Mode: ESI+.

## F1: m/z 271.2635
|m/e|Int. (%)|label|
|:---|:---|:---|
|271.2625|100|C17H35O2+ precursor|
|103.0754|33|C5H11O2+|
|117.0910|13|C6H13O2+|
|95.0856|13|C7H11+|
|97.1013|11|C7H13+|
|85.1014|9|C6H13+|
|81.0701|9|C6H9+|
|83.0858|8|C6H11+|
|109.1012|6|C8H13+|
|216.1851|6||
|119.0853|5||
|135.1176|5|C10H15+|
|155.0843|5||
|105.1424|5||
|99.9544|5||
Result: Ion C17H35O2+, likely [M+H]+ of C17H34O2; structure open. Eluted at 4 s.

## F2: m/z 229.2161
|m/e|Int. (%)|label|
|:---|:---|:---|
|81.0701|100|C6H9+|
|85.1013|97|C6H13+|
|89.0598|85||
|103.0753|84|C5H11O2+|
|99.0077|78||
|151.0393|71||
|119.0853|70||
|159.1161|62||
|117.0176|51||
|95.0857|44|C7H11+|
|83.0853|43|C6H11+|
|129.8325|36||
Result: Ion C14H29O2+, likely [M+H]+ of C14H28O2; structure open. Eluted at 5 s.
Chance of each structure for C14H28O2 [M+H]+: Ethyl dodecanoate, CCCCCCCCCCCC(=O)OCC (36%); Myristic acid, CCCCCCCCCCCCCC(=O)O (5%); Dodecyl acetate, CCCCCCCCCCCCOC(C)=O (5%); other (54%)

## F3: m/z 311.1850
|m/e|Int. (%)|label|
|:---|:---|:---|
|209.1174|100|C12H17O3+|
|237.1122|80|C13H17O4+ (loss of C4H10O)|
|255.1226|21|C13H19O5+ (loss of C4H8)|
|210.1205|15||
|238.1154|13||
|311.1832|9|C17H27O5+ precursor|
|153.0549|8|C8H9O3+|
|293.1740|8|C17H25O4+ (loss of H2O)|
|181.0500|4|C9H9O4+|
Result: Tentative composition C17H27O5+. Eluted at 114 s.

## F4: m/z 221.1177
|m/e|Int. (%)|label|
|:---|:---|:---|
|147.0441|100|C9H7O2+ (loss of C4H10O)|
|165.0550|54|C9H9O3+ (loss of C4H8)|
|90.9766|46||
|157.9742|17||
|139.9633|15||
|111.9682|15||
|87.0443|14|C4H7O2+|
|203.1063|13|C13H15O2+ (loss of H2O)|
|148.0473|12||
|166.0588|6||
|156.9688|5||
|163.0388|5|C9H7O3+ (loss of C4H10)|
|138.9588|4||
Result: Ion C13H17O3+, likely [M+H]+ of C13H16O3; structure open. Eluted at 126 s.

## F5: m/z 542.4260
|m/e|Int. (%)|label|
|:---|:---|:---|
|89.0598|100|C4H9O2+|
|133.0860|63|C6H13O3+|
|177.1119|19|C8H17O4+|
|85.1013|18|C6H13+|
|525.3972|12|C27H57O9+ (loss of NH3)|
|371.2273|11|C16H35O9+|
|200.9521|10||
|221.1391|6|C10H21O5+|
|87.0441|6|C4H7O2+|
|117.0909|6|C6H13O2+|
|287.2574|5||
Result: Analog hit: Polidocanol | CCCCCCCCCCCCOCCOCCOCCOCCOCCOCCOCCOCCOCCO | [M+NH4]+ | delta -58.0419 | -C3H6O. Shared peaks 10, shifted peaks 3. That gives C27H56O9 ([M+NH4]+). The link is tentative. Eluted at 142 s.

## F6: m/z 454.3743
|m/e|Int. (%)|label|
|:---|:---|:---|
|89.0598|100|C4H9O2+|
|133.0859|54|C6H13O3+|
|283.1747|27|C12H27O7+|
|437.3473|18|C23H49O7+ (loss of NH3)|
|177.1122|17|C8H17O4+|
|85.1013|15|C6H13+|
|438.3497|6||
Result: Ion C23H52NO7+, likely [M+NH4]+ of C23H48O7; structure open. Likely class: Organooxygen compounds. Eluted at 143 s.
Chance of each structure for C23H48O7 [M+NH4]+: CCCCCCCCCCCOCCOCCOCCOCCOCCOCCO (13%); CCCCCCCCCC(C)OCCOCCOCCOCCOCCOCCO (in silico) (11%); CCCCCCC(CCCC)OCCOCCOCCOCCOCCOCCO (3%); CCCCCCCCC(CC)OCCOCCOCCOCCOCCOCCO (in silico) (3%); other (70%)

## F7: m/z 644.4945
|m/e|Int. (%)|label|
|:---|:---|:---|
|89.0598|100|C4H9O2+|
|133.0861|63|C6H13O3+|
|226.9515|19||
|85.1013|17|C6H13+|
|177.1121|16|C8H17O4+|
|87.0441|15|C4H7O2+|
|90.9768|13||
|158.9641|8||
|257.2478|6|C16H33O2+|
|117.0910|5|C6H13O2+|
|97.1016|4|C7H13+|
Result: Ion C32H70NO11+, likely [M+NH4]+ of C32H66O11; structure open. Eluted at 148 s.
Chance of each structure for C32H66O11 [M+NH4]+: CCCCCCCCCCCCOCCOCCOCCOCCOCCOCCOCCOCCOCCOCCO (61%); other (39%)

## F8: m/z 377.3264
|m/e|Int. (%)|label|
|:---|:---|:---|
|89.0598|100||
|195.1227|56|C8H19O5+|
|133.0858|48||
|151.0966|20|C6H15O4+|
|85.1013|16|C6H13+|
|184.8892|15||
|162.9978|14||
|90.9768|13||
|107.0702|9|C4H11O3+|
|177.1119|8||
|242.8477|6||
|170.0300|4||
Result: Ion C21H45O5+, likely [M+H]+ of C21H44O5; structure open. Likely class: Organooxygen compounds. Eluted at 154 s.
Chance of each structure for C21H44O5 [M+H]+: 2-[2-[2-(2-tridecoxyethoxy)ethoxy]ethoxy]ethanol, CCCCCCCCCCCCCOCCOCCOCCOCCO (46%); 2-[2-[2-[2-(11-methyldodecoxy)ethoxy]ethoxy]ethoxy]ethanol, CC(C)CCCCCCCCCCOCCOCCOCCOCCO (3%); other (51%)

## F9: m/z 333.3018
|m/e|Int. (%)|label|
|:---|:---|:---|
|89.0598|100||
|91.0542|79|C7H7+|
|151.0967|59|C6H15O4+|
|240.2684|46||
|149.0598|23||
|133.0861|19||
|85.1014|18|C6H13+|
|241.2720|11||
|92.0576|8||
|80.9480|7||
|128.9532|5||
Result: Ion C19H41O4+, likely [M+H]+ of C19H40O4; structure open. Likely class: Organooxygen compounds. Eluted at 155 s.
Chance of each structure for C19H40O4 [M+H]+: 2-[2-(2-tridecoxyethoxy)ethoxy]ethanol, CCCCCCCCCCCCCOCCOCCOCCO (57%); 2-[2-[2-(11-methyldodecoxy)ethoxy]ethoxy]ethanol, CC(C)CCCCCCCCCCOCCOCCOCCO (4%); other (39%)

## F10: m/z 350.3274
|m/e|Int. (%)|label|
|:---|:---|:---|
|151.0966|100|C6H15O4+|
|89.0598|77||
|85.1012|24|C6H13+|
|133.0860|16||
|333.3007|8|C19H41O4+ (loss of NH3)|
|90.9767|7||
|152.0997|6||
|107.0699|6|C4H11O3+|
Result: Ion C19H44NO4+, likely [M+NH4]+ of C19H40O4; structure open. Likely class: Organooxygen compounds. Eluted at 554 s.
Chance of each structure for C19H40O4 [M+NH4]+: 2-[2-(2-tridecoxyethoxy)ethoxy]ethanol, CCCCCCCCCCCCCOCCOCCOCCO (30%); other (70%)

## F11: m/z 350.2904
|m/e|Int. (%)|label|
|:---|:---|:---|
|151.0966|100|C6H15O4+|
|89.0598|79||
|133.0858|18||
|85.1015|17|C6H13+|
|179.0915|12|C7H15O5+|
|161.0807|6|C7H13O4+|
|107.0706|5|C4H11O3+|
|90.9768|5||
|152.1001|5||
Result: Ion C18H40NO5+, likely [M+NH4]+ of C18H36O5; structure open. Eluted at 559 s.
Chance of each structure for C18H36O5 [M+NH4]+: CCCCCCCCCCCOCCOCCOCCOC=O (in silico) (15%); other (85%)

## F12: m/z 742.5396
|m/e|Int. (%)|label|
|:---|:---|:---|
|601.5195|100|C39H69O4+|
|602.5220|42||
|81.0700|25|C6H9+|
|95.0857|20|C7H11+|
|109.1013|9|C8H13+|
|93.0701|8|C7H9+|
|107.0854|7|C8H11+|
|83.0863|7|C6H11+|
|184.8899|6||
|552.8448|6||
|111.1172|6|C8H15+|
|121.1014|5|C9H13+|
|97.1010|5|C7H13+|
|215.9125|5||
|176.0883|5||
|79.0546|5|C6H7+|
|593.0516|5||
|494.5551|5||
|83.0929|4||
|87.0445|4|C4H7O2+|
Result: Fragments are those of a phosphatidylethanolamine. Mass fits PE 36:3, C41H76NO8P, as [M+H]+. Eluted at 561 s.

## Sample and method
MS platform: Q Exactive
Run type: blank
Project: ONR RatStudy
